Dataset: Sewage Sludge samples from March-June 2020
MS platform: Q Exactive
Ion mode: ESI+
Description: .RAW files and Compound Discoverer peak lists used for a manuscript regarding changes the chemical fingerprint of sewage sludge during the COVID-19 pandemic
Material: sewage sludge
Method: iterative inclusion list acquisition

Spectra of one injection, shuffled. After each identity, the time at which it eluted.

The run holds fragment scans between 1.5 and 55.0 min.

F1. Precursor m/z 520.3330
**<10%** 53.893 58.948 85.112 92.012 295.194 421.226 493.411
**10-40%** 87.045 [C4H7O2+] 177.113 [C8H17O4+ (piece *CCOCCOCCOCCO)] 520.330 [precursor]
**>40%** 89.060 [C4H9O2+ (piece *CCOCCO)] 133.086 [C6H13O3+ (piece *CCOCCOCCO)] 503.307 [C22H47O12+]
F2. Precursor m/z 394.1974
**<10%** 55.055 [C4H7+] 120.081 [C8H10N+] 394.196 [precursor]
**10-40%** 136.076 [C8H10NO+] 229.119 [C10H17N2O4+] 265.155 [C14H21N2O3+]
**>40%** 72.082 [C4H10N+]
F3. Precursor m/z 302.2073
**<10%** 56.939 66.010 75.944 104.052 160.839 165.821 257.186 275.229
**10-40%** 132.102 [C6H14NO2+] 143.118 [C7H15N2O+] 171.113 [C8H15N2O2+] 189.124 [C8H17N2O3+]
**>40%** 86.097 [C5H12N+]
F4. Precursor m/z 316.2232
**<10%** 61.986 75.943 92.013 248.193
**10-40%** 132.102 [C6H14NO2+] 185.128 [C9H17N2O2+]
**>40%** 86.097 [C5H12N+] 157.134 [C8H17N2O+]
F5. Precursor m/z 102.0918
**<10%** 54.077 56.050 [C3H6N+] 56.059 56.966 57.071 [C4H9+] 60.045 [C2H6NO+] 60.066 74.097 [C4H12N+] 83.031 85.029 88.024
**10-40%** 74.061 [C3H8NO+] 97.008
**>40%** 102.092 [precursor]
F6. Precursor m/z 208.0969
**<10%** 149.060
**10-40%** 162.092 [C10H12NO+] 166.086 [C9H12NO2+]
**>40%** 120.081 [C8H10N+ phenylalanine immonium]
F7. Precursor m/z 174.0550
**10-40%** 146.060 [C9H8NO+] 174.055 [precursor]
**>40%** 118.065 [C8H8N+]
F8. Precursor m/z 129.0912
**<10%** 55.019 [C3H3O+] 87.081 [C5H11O+] 123.966 129.091 [precursor]
**10-40%** 69.071 [C5H9+] 111.081 [C7H11O+]
**>40%** 55.055 [C4H7+] 83.086 [C6H11+]
F9. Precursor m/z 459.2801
**<10%** 87.045 [C4H7O2+] 107.914 155.906 247.112 313.366
**10-40%** 177.112 [C8H17O4+ (piece *CCOCCOCCOCCO)] 459.280 [precursor]
**>40%** 89.060 [C4H9O2+ (piece *CCOCCO)] 133.086 [C6H13O3+ (piece *CCOCCOCCO)]
F10. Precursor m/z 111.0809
**<10%** 67.055 [C5H7+] 93.070 [C7H9+] 106.015
**10-40%** 55.019 [C3H3O+] 69.071 [C5H9+] 83.086 [C6H11+] 88.005 97.010 111.081 [precursor]
**>40%** 55.055 [C4H7+]
F11. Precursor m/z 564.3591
**<10%** 75.931 87.045 [C4H7O2+] 184.153 430.923 433.252
**10-40%** 133.086 [C6H13O3+ (piece *CCOCCOCCO)] 177.112 547.332 564.355 [precursor]
**>40%** 89.060 [C4H9O2+ (piece *CCOCCO)]
F12. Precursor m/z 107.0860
**10-40%** 91.055 [C7H7+] 105.070
**>40%** 79.055 [C6H7+] 107.086 [precursor]

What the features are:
F1 (520.3330): C22H46O12, seen as [M+NH4]+; assigned to undecaethylene glycol, OCCOCCOCCOCCOCCOCCOCCOCCOCCOCCOCCO. RT 643 s.
Possible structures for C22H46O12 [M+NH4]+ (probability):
- undecaethylene glycol, OCCOCCOCCOCCOCCOCCOCCOCCOCCOCCOCCO: 93%
- not listed: 7%
F2 (394.1974): C19H28N3O6+; most likely C19H27N3O6 as [M+H]+. No structure assigned. RT 616 s.
Possible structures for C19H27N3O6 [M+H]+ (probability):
- Glu-Val-Phe, CC(C)C(NC(=O)C(N)CCC(=O)O)C(=O)NC(Cc1ccccc1)C(=O)O: 10%
- CC(C)C(NC(=O)CCC(N)C(=O)O)C(=O)NC(Cc1ccccc1)C(=O)O (in silico): 10%
- Val-Phe-Glu, CC(C)C(N)C(=O)NC(Cc1ccccc1)C(=O)NC(CCC(=O)O)C(=O)O: 4%
- Val-Glu-Phe, CC(C)C(N)C(=O)NC(CCC(=O)O)C(=O)NC(Cc1ccccc1)C(=O)O: 4%
- not listed: 72%
F3 (302.2073): C14H28N3O4+; most likely C14H27N3O4 as [M+H]+. No structure assigned. RT 616 s.
Possible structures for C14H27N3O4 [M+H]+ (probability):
- CC(C)CC(N)C(=O)NCC(=O)NC(CC(C)C)C(=O)O: 13%
- Leu-Gly-Ile, CCC(C)C(NC(=O)CNC(=O)C(N)CC(C)C)C(=O)O: 8%
- Ile-Gly-Leu, CCC(C)C(N)C(=O)NCC(=O)NC(CC(C)C)C(=O)O: 7%
- Ile-Gly-Ile, CCC(C)C(N)C(=O)NCC(=O)NC(C(=O)O)C(C)CC: 5%
- not listed: 67%
F4 (316.2232): C15H30N3O4+; most likely C15H29N3O4 as [M+H]+. No structure assigned. RT 620 s.
Possible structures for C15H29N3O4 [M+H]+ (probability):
- Ala-Ile-Ile, CCC(C)C(NC(=O)C(NC(=O)C(C)N)C(C)CC)C(=O)O: 8%
- Ala-Ile-Leu, CCC(C)C(NC(=O)C(C)N)C(=O)NC(CC(C)C)C(=O)O: 6%
- Ala-Leu-Ile, CCC(C)C(NC(=O)C(CC(C)C)NC(=O)C(C)N)C(=O)O: 5%
- Ala-Leu-Leu, CC(C)CC(NC(=O)C(CC(C)C)NC(=O)C(C)N)C(=O)O: 3%
- not listed: 78%
F5 (102.0918): Composition C5H12NO+; not identified further. RT 617 s.
F6 (208.0969): C11H13NO3, seen as [M+H]+; assigned to N-acetylphenylalanine, CC(=O)NC(Cc1ccccc1)C(=O)O. Likely class: Carboxylic acids and derivatives. RT 686 s.
Possible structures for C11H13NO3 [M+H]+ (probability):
- N-acetylphenylalanine, CC(=O)NC(Cc1ccccc1)C(=O)O: 92%
- not listed: 8%
F7 (174.0550): Composition C10H8NO2+; not identified further. May be an in-source fragment. RT 607 s.
F8 (129.0912): C7H13O2+; most likely C7H12O2 as [M+H]+. No structure assigned. Likely class: Lactones. RT 651 s.
Possible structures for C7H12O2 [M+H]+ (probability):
- CCC1CCCC(=O)O1: 4%
- 4-butan-2-yloxetan-2-one, CCC(C)C1CC(=O)O1: 4%
- CC1CCC(=O)OC1C: 4%
- not listed: 88%
F9 (459.2801): C20H42O11, seen as [M+H]+; assigned to decaethylene glycol, OCCOCCOCCOCCOCCOCCOCCOCCOCCOCCO. RT 608 s.
Possible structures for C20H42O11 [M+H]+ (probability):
- decaethylene glycol, OCCOCCOCCOCCOCCOCCOCCOCCOCCOCCO: 90%
- not listed: 10%
F10 (111.0809): Composition C7H11O+; not identified further. RT 651 s.
Possible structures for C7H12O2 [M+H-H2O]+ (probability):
- 2-heptenoic acid, CCCCC=CC(=O)O: 13%
- 5-propyloxolan-2-one, CCCC1CCC(=O)O1: 6%
- not listed: 81%
F11 (564.3591): C24H50O13, seen as [M+NH4]+; assigned to dodecaethylene glycol, OCCOCCOCCOCCOCCOCCOCCOCCOCCOCCOCCOCCO. RT 675 s.
Possible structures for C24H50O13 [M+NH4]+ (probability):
- dodecaethylene glycol, OCCOCCOCCOCCOCCOCCOCCOCCOCCOCCOCCOCCO: 95%
- not listed: 5%
F12 (107.0860): Composition C8H11+; not identified further. RT 680 s.
Possible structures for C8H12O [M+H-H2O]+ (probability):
- 2,5-dimethylcyclohexa-2,4-dien-1-ol, CC1=CC=C(C)C(O)C1: 7%
- 1,5-dimethylcyclohexa-2,4-dien-1-ol, CC1=CC=CC(C)(O)C1: 6%
- 1,4-dimethylcyclohexa-2,4-dien-1-ol, CC1=CCC(C)(O)C=C1: 5%
- not listed: 82%
